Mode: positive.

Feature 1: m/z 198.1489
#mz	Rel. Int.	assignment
198.149	100	C11H20NO2+ (precursor)
181.086	3
180.137	2	C11H18NO+ (loss of H2O)
155.070	5
153.091	3	C9H13O2+ (loss of C2H7N)
140.047	19
139.075	2	C8H11O2+ (loss of C3H9N)
135.117	3	C10H15+ (loss of CH5NO2)
135.081	3
123.081	2
123.044	3
121.101	3	C9H13+ (loss of C2H7NO2)
111.081	3	C7H11O+ (loss of C4H9NO)
109.101	3	C8H13+ (loss of C3H7NO2)
107.086	3	C8H11+ (loss of C3H9NO2)
107.050	2
100.076	5	C5H10NO+ (loss of C6H10O)
99.081	3	C6H11O+ (loss of C5H9NO)
99.044	3	C5H7O2+ (loss of C6H13N)
98.060	10	C5H8NO+
97.065	3	C6H9O+
95.086	9	C7H11+
95.050	7	C6H7O+
93.070	4	C7H9+
87.064	3
86.061	54	C4H8NO+
85.065	3	C5H9O+
81.070	4	C6H9+
Call: Composition C11H20NO2+; not identified further. Estimated probability 0.99. tR 202 s.

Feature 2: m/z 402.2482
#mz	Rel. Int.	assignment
367.211	26	C20H31O6+ (loss of H2O + NH3)
350.204	32
349.201	100	C20H29O5+ (loss of 2 H2O + NH3)
331.197	33
267.163	24
183.102	54	C10H15O3+
167.107	19	C10H15O2+
165.091	61	C10H13O2+
153.093	20
149.096	22	C10H13O+
137.096	22	C9H13O+
135.082	20
127.075	24	C7H11O2+
125.096	33
125.060	27	C7H9O2+
123.081	46
111.081	25	C7H11O+
109.065	42	C7H9O+
107.086	30	C8H11+
101.060	24	C5H9O2+
99.044	86	C5H7O2+
97.065	21	C6H9O+
95.086	33	C7H11+
95.050	27	C6H7O+
93.070	30	C7H9+
85.065	24	C5H9O+
83.050	20	C5H7O+
81.070	22	C6H9+
Call: Likely formula C20H32O7 ([M+NH4]+, ion C20H36NO7+). Estimated probability 0.97. tR 203 s.

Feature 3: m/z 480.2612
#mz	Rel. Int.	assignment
480.264	3	C25H38NO8+ (precursor)
447.346	3
284.172	12
283.169	42	C19H23O2+
227.127	2
223.096	7
223.060	6
190.131	4
189.127	26	C13H17O+
149.096	2
149.023	10
147.080	8	C10H11O+
145.049	2	C6H9O4+
137.060	7
133.065	7	C9H9O+
127.039	3	C6H7O3+
125.096	5
121.065	2	C8H9O+
109.065	2
108.053	8
107.086	2
107.049	100	C7H7O+
105.034	3
99.044	3
97.029	3	C5H5O2+
95.050	2
85.029	8	C4H5O2+
83.050	2
Call: Level 3: C25H34O8 | [M+NH4]+ | 2-[1,7-bis(4-hydroxyphenyl)heptan-3-yloxy]-6-(hydroxymethyl)oxane-3,4,5-triol or isomer | OCC1OC(OC(CCCCc2ccc(O)cc2)CCc2ccc(O)cc2)C(O)C(O)C1O. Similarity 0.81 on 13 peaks. tR 203 s.

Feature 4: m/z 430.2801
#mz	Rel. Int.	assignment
377.238	31
349.200	48	C20H29O5+ (loss of C2H11NO2)
258.170	29	C13H24NO4+
209.117	39	C12H17O3+
183.102	48	C10H15O3+
167.106	31	C10H15O2+
165.091	51	C10H13O2+
155.107	27	C9H15O2+
153.091	40	C9H13O2+
151.075	30	C9H11O2+
149.098	29
135.082	29
133.086	43	C6H13O3+
127.077	39
125.096	75
123.081	58
109.066	53
107.086	42	C8H11+
99.044	100	C5H7O2+
97.102	28	C7H13+
97.065	27	C6H9O+
95.086	43	C7H11+
95.050	38	C6H7O+
93.071	33
89.060	69	C4H9O2+
85.065	31	C5H9O+
83.086	27	C6H11+
81.070	32	C6H9+
Call: Composition C22H40NO7+; not identified further. Estimated probability 0.98. tR 204 s.

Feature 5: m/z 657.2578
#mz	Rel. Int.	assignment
447.345	2
343.101	2
199.063	4
184.073	3
182.053	10
181.049	100	C9H9O4+
181.027	4
175.075	2
173.060	2
167.070	3
157.065	6	C11H9O+
155.072	3
149.060	8	C9H9O2+
137.060	2
133.086	2
133.065	12	C9H9O+
131.049	3
123.081	2
107.049	15	C7H7O+
105.070	2
95.050	3
89.060	4	C4H9O2+
83.050	3
81.034	4	C5H5O+
79.055	3
Call: Composition C34H41O13+; not identified further. Likely class: Tannins. Estimated probability 0.99. tR 205 s.

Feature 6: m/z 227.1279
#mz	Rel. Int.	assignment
227.128	100	C12H19O4+ (precursor)
209.153	19
209.118	12	C12H17O3+ (loss of H2O)
181.122	18	C11H17O2+ (loss of CH2O2)
167.070	11	C9H11O3+ (loss of C3H8O)
164.115	13
163.112	82	C11H15O+ (loss of CH2O2 + H2O)
151.112	20	C10H15O+ (loss of C2H4O3)
145.101	28	C11H13+ (loss of CH6O4)
135.117	53	C10H15+ (loss of C2H4O4)
133.101	11	C10H13+ (loss of C2H6O4)
127.112	14	C8H15O+
125.096	15
123.081	21
121.101	26	C9H13+
119.086	12	C9H11+
111.044	16	C6H7O2+
109.101	44	C8H13+
107.086	30	C8H11+
99.081	10	C6H11O+
99.044	17	C5H7O2+
95.086	32	C7H11+
95.050	10	C6H7O+
93.070	28	C7H9+
85.065	9	C5H9O+
83.086	11	C6H11+
81.070	22	C6H9+
79.055	12	C6H7+
Call: Composition C12H19O4+; not identified further. Estimated probability 1.00. tR 207 s.

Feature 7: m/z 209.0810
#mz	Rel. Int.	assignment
209.081	11	C11H13O4+ (precursor)
177.055	20	C10H9O3+ (loss of CH4O)
163.112	21
153.091	34	C9H13O2+ (loss of C2O2)
151.112	13
149.060	100	C9H9O2+ (loss of C2H4O2)
145.101	16
135.117	23
135.081	11
133.101	18
125.096	11
125.060	15	C7H9O2+ (loss of C4H4O2)
123.081	13
121.101	13	C9H13+ (loss of C2O4)
121.065	39	C8H9O+ (loss of C3H4O3)
119.086	12	C9H11+ (loss of C2H2O4)
109.065	12	C7H9O+
107.086	24	C8H11+
106.042	28	C7H6O+•
105.070	12	C8H9+
105.034	27	C7H5O+
99.044	22	C5H7O2+
95.086	22	C7H11+
95.050	16	C6H7O+
93.070	28	C7H9+
93.034	14	C6H5O+
91.055	13	C7H7+
81.070	14	C6H9+
Call: Composition C11H13O4+; not identified further. Estimated probability 1.00. tR 207 s.

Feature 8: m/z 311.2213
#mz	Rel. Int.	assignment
293.210	22	C18H29O3+ (loss of H2O)
275.200	21	C18H27O2+ (loss of 2 H2O)
211.169	35	C13H23O2+
209.117	29	C12H17O3+
193.159	43	C13H21O+
189.127	26
175.148	28	C13H19+
169.122	21	C10H17O2+
165.127	15	C11H17O+
155.106	35	C9H15O2+
151.112	15	C10H15O+
151.039	13	C8H7O3+
149.096	14	C10H13O+
147.117	13	C11H15+
133.101	14	C10H13+
127.112	43	C8H15O+
127.075	12	C7H11O2+
125.096	100
123.081	27
119.086	12	C9H11+
109.101	21	C8H13+
107.086	41	C8H11+
105.070	18	C8H9+
99.081	17	C6H11O+
99.044	18	C5H7O2+
95.086	13	C7H11+
93.070	15	C7H9+
85.065	15	C5H9O+
Call: Composition C18H31O4+; not identified further. Estimated probability 1.00. tR 207 s.

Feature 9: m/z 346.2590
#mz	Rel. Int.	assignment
312.225	26
311.221	99	C18H31O4+ (loss of H2O + NH3)
294.214	17
293.211	65	C18H29O3+ (loss of 2 H2O + NH3)
276.204	10
275.200	38	C18H27O2+ (loss of H9NO3)
257.190	14	C18H25O+ (loss of H11NO4)
211.169	35	C13H23O2+
207.138	10
193.159	26
189.127	22	C13H17O+
181.122	12	C11H17O2+
175.148	13	C13H19+
169.122	16	C10H17O2+
165.127	18	C11H17O+
155.107	47	C9H15O2+
151.112	17	C10H15O+
149.096	12	C10H13O+
133.101	12	C10H13+
127.112	42	C8H15O+
127.075	10	C7H11O2+
126.099	10
125.096	100
123.081	21
109.101	15	C8H13+
107.086	21	C8H11+
99.044	19	C5H7O2+
93.070	12	C7H9+
Call: Likely formula C18H32O5 ([M+NH4]+, ion C18H36NO5+). Estimated probability 0.90. tR 207 s.

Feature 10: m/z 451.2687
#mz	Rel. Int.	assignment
451.269	100	C25H39O7+ (precursor)
433.261	6	C25H37O6+ (loss of H2O)
393.225	6
335.185	5	C19H27O5+
251.125	3
167.107	3	C10H15O2+
165.091	4	C10H13O2+
153.091	3	C9H13O2+
149.096	4	C10H13O+
137.060	4	C8H9O2+
135.080	3
133.086	8
127.076	3	C7H11O2+
125.096	7
123.081	5
123.044	3	C7H7O2+
121.101	3	C9H13+
111.081	4	C7H11O+
109.101	3	C8H13+
109.065	5	C7H9O+
107.086	4	C8H11+
99.044	5	C5H7O2+
95.086	4	C7H11+
95.050	4	C6H7O+
93.070	4	C7H9+
89.060	12
83.086	4	C6H11+
81.070	3	C6H9+
Call: Formula C25H38O7 ([M+H]+), rings plus double bonds: 7. No structure assigned. tR 208 s.

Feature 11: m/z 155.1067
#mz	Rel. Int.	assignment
155.107	11	C9H15O2+ (precursor)
137.096	14	C9H13O+ (loss of H2O)
127.112	12	C8H15O+ (loss of CO)
119.086	13	C9H11+ (loss of 2 H2O)
113.964	3
113.060	7	C6H9O2+ (loss of C3H6)
111.081	3
110.105	5
109.101	48	C8H13+ (loss of CH2O2)
109.065	3
101.060	4	C5H9O2+ (loss of C4H6)
99.081	20	C6H11O+ (loss of C3H4O)
99.044	8	C5H7O2+ (loss of C4H8)
97.065	3
96.089	9
95.086	100	C7H11+ (loss of C2H4O2)
95.050	10	C6H7O+ (loss of C3H8O)
93.070	20	C7H9+ (loss of C2H6O2)
91.055	9	C7H7+ (loss of C2H8O2)
85.065	3
85.029	31	C4H5O2+ (loss of C5H10)
83.050	2
81.070	10	C6H9+ (loss of C3H6O2)
81.034	5	C5H5O+ (loss of C4H10O)
79.055	3
Call: Composition C9H15O2+; not identified further. Estimated probability 1.00. tR 209 s.

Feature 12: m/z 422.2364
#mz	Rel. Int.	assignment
388.205	18
387.201	62	C19H31O8+ (loss of H2O + NH3)
369.191	14	C19H29O7+ (loss of 2 H2O + NH3)
245.138	63	C12H21O5+
232.130	14
231.122	100	C11H19O5+
227.128	65	C12H19O4+
217.107	42	C10H17O5+
213.112	89	C11H17O4+
199.096	16	C10H15O4+
189.112	32	C9H17O4+
175.096	54	C8H15O4+
157.088	25	C11H11N+•
143.070	31	C7H11O3+
135.082	12
125.096	38
125.061	13
123.081	12
123.043	19	C7H7O2+
111.081	34	C7H11O+
109.065	14	C7H9O+
107.086	15	C8H11+
99.044	17	C5H7O2+
97.102	21	C7H13+
97.065	13	C6H9O+
95.087	13
83.086	40	C6H11+
81.070	13	C6H9+
Call: Composition C19H36NO9+; not identified further. Likely class: Glycerolipids. Estimated probability 1.00. tR 211 s.

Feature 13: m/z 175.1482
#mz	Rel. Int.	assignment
175.148	100	C13H19+ (precursor)
160.124	2
157.101	2
149.060	2
149.023	1
148.120	1
147.117	13	C11H15+ (loss of C2H4)
146.109	1
145.101	1
134.104	8
133.101	66	C10H13+ (loss of C3H6)
131.085	3	C10H11+ (loss of C3H8)
121.101	2
120.089	6
119.086	54	C9H11+ (loss of C4H8)
117.070	1
117.039	2
107.086	7	C8H11+ (loss of C5H8)
106.074	2
106.042	2
105.070	19	C8H9+ (loss of C5H10)
96.089	1
95.086	12	C7H11+ (loss of C6H8)
93.070	6	C7H9+ (loss of C6H10)
91.055	6	C7H7+ (loss of C6H12)
83.086	2
81.070	13	C6H9+ (loss of C7H10)
79.055	2
Call: Composition C13H19+; not identified further. Estimated probability 1.00. tR 212 s.

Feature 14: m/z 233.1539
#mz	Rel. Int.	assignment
233.153	84	C15H21O2+ (precursor)
215.143	37	C15H19O+ (loss of H2O)
215.070	20
191.146	23
189.128	23	C13H17O+ (loss of C2H4O)
175.112	100	C12H15O+ (loss of C3H6O)
173.132	28	C13H17+ (loss of C2H4O2)
159.117	23	C12H15+ (loss of C3H6O2)
157.103	37
147.119	39
147.082	20
145.101	33	C11H13+ (loss of C4H8O2)
145.067	25
135.119	19
135.082	35
133.101	32	C10H13+
131.086	21	C10H11+
123.081	25
121.101	21	C9H13+
119.087	33
109.103	20
109.065	29	C7H9O+
107.086	46	C8H11+
105.071	42
95.086	32	C7H11+
95.051	26
93.070	35	C7H9+
81.070	27	C6H9+
Call: Composition C15H21O2+; not identified further. Estimated probability 1.00. tR 215 s.

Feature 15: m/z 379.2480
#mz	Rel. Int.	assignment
379.252	33	C22H35O5+ (precursor)
173.135	26
167.107	23	C10H15O2+
159.119	27
155.107	25	C9H15O2+
149.096	38	C10H13O+
147.117	34	C11H15+
145.103	28
137.096	24	C9H13O+
135.082	44
133.101	40	C10H13+
127.113	36
127.076	26	C7H11O2+
125.096	100
123.081	41
121.103	31
119.087	30
111.081	29	C7H11O+
109.101	30	C8H13+
109.065	38	C7H9O+
107.086	57	C8H11+
105.070	25	C8H9+
99.044	60	C5H7O2+
97.065	24	C6H9O+
95.086	54	C7H11+
93.070	43	C7H9+
85.065	25	C5H9O+
81.070	31	C6H9+
Call: Likely formula C22H34O5 ([M+H]+, ion C22H35O5+). Estimated probability 0.82. tR 215 s.

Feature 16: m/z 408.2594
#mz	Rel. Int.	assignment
374.226	29
373.222	100	C19H33O7+ (loss of H2O + NH3)
355.212	26	C19H31O6+ (loss of 2 H2O + NH3)
245.138	55	C12H21O5+
231.126	27
227.131	21
217.147	24	C14H19NO+•
213.112	19	C11H17O4+
203.127	26	C10H19O4+
189.112	32	C9H17O4+
175.097	34	C8H15O4+
157.088	14	C11H11N+•
153.093	11
135.080	12
129.091	19	C7H13O2+
125.096	46
123.081	14
111.081	35	C7H11O+
109.065	13	C7H9O+
107.086	19	C8H11+
99.044	18	C5H7O2+
97.102	24	C7H13+
95.086	11	C7H11+
95.050	11	C6H7O+
93.070	14	C7H9+
85.065	11	C5H9O+
83.086	43	C6H11+
81.070	11	C6H9+
Call: Composition C19H38NO8+; not identified further. Estimated probability 0.99. tR 216 s.

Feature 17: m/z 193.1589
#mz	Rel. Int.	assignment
193.159	21	C13H21O+ (precursor)
176.151	8
175.148	42	C13H19+ (loss of H2O)
161.060	5
147.117	5	C11H15+ (loss of C2H6O)
137.096	8	C9H13O+ (loss of C4H8)
136.120	13
135.117	100	C10H15+ (loss of C3H6O)
135.044	2
134.104	4
133.101	33	C10H13+ (loss of C3H8O)
133.065	3
123.117	5	C9H15+ (loss of C4H6O)
123.081	3
121.101	3
119.086	19	C9H11+ (loss of C4H10O)
109.101	3
109.065	3
108.089	2
107.086	24	C8H11+ (loss of C5H10O)
105.070	8	C8H9+ (loss of C5H12O)
95.086	6	C7H11+ (loss of C6H10O)
95.050	5	C6H7O+ (loss of C7H14)
93.070	18	C7H9+
91.055	4
81.070	6	C6H9+
79.055	2
Call: Likely formula C13H20O ([M+H]+, ion C13H21O+). Estimated probability 0.80. tR 217 s.
Chance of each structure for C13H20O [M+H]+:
0.10 Ionone, CC(=O)C=CC1C(C)=CCCC1(C)C
0.05 1-(3-methyl-6-prop-1-en-2-ylcyclohex-2-en-1-yl)propan-2-one, C=C(C)C1CCC(C)=CC1CC(C)=O
0.04 pseudoionone, CC(=O)C=CC=C(C)CCC=C(C)C
0.81 not listed

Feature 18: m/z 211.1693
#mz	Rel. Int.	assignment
211.169	10	C13H23O2+ (precursor)
193.159	11	C13H21O+ (loss of H2O)
193.122	12
176.151	12
175.148	68	C13H19+ (loss of 2 H2O)
153.127	21	C10H17O+ (loss of C3H6O)
153.091	16	C9H13O2+ (loss of C4H10)
149.060	36
141.091	19	C8H13O2+ (loss of C5H10)
137.096	12	C9H13O+ (loss of C4H10O)
136.120	13
135.117	100	C10H15+ (loss of C3H8O2)
133.101	50	C10H13+ (loss of C3H10O2)
125.096	13
119.086	34
113.060	11	C6H9O2+ (loss of C7H14)
109.101	13	C8H13+
107.086	27	C8H11+
105.070	14	C8H9+
105.034	21
99.081	12	C6H11O+
99.044	97	C5H7O2+
97.065	13	C6H9O+
95.086	25	C7H11+
95.050	11	C6H7O+
93.070	28	C7H9+
85.065	20	C5H9O+
81.070	19	C6H9+
Call: Likely formula C13H22O2 ([M+H]+, ion C13H23O2+). Estimated probability 0.97. tR 218 s.

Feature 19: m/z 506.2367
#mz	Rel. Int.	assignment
310.151	25
309.148	100	C20H21O3+
277.122	4	C19H17O2+
267.101	4
245.138	5	C12H21O5+
235.075	5	C16H11O2+
227.127	6	C12H19O4+
189.114	4
185.096	5	C13H13O+
163.075	4	C10H11O2+
162.068	6
161.060	7	C10H9O2+
147.080	4
137.060	11	C8H9O2+
135.080	4
133.086	6	C6H13O3+
133.065	7	C9H9O+
125.096	7
109.065	5	C7H9O+
107.086	5	C8H11+
107.049	5	C7H7O+
99.044	4	C5H7O2+
97.065	3
95.086	3
95.050	4	C6H7O+
93.070	4	C7H9+
89.060	10	C4H9O2+
85.029	4
Call: Likely formula C26H32O9 ([M+NH4]+, ion C26H36NO9+). Estimated probability 0.96. tR 218 s.

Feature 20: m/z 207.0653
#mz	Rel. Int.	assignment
207.065	100	C11H11O4+ (precursor)
192.041	10	C10H8O4+•
181.086	9
179.070	32	C10H11O3+ (loss of CO)
177.054	20	C10H9O3+ (loss of CH2O)
174.031	4
164.047	26	C9H8O3+•
153.091	10
151.075	19	C9H11O2+ (loss of C2O2)
149.096	12
149.060	46	C9H9O2+ (loss of C2H2O2)
149.023	5	C8H5O3+ (loss of C3H6O)
147.044	25	C9H7O2+ (loss of C2H4O2)
136.052	8	C8H8O2+•
125.060	8	C7H9O2+ (loss of C4H2O2)
123.080	8
123.044	5	C7H7O2+ (loss of C4H4O2)
121.065	32	C8H9O+ (loss of C3H2O3)
119.049	22	C8H7O+ (loss of C3H4O3)
109.065	4	C7H9O+ (loss of C4H2O3)
107.086	5	C8H11+ (loss of C3O4)
106.042	18	C7H6O+•
105.070	5	C8H9+
103.055	6	C8H7+
95.050	7	C6H7O+
93.070	10	C7H9+
93.034	10	C6H5O+
91.055	15	C7H7+
Call: Composition C11H11O4+; not identified further. Estimated probability 1.00. tR 219 s.

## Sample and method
Listed for the study as a whole: Homo sapiens, environmental samples
MS platform: Orbitrap (Q-Exactive)
Preparation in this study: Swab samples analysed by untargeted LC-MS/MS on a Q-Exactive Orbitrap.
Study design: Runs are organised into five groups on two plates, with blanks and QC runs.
Material: swab
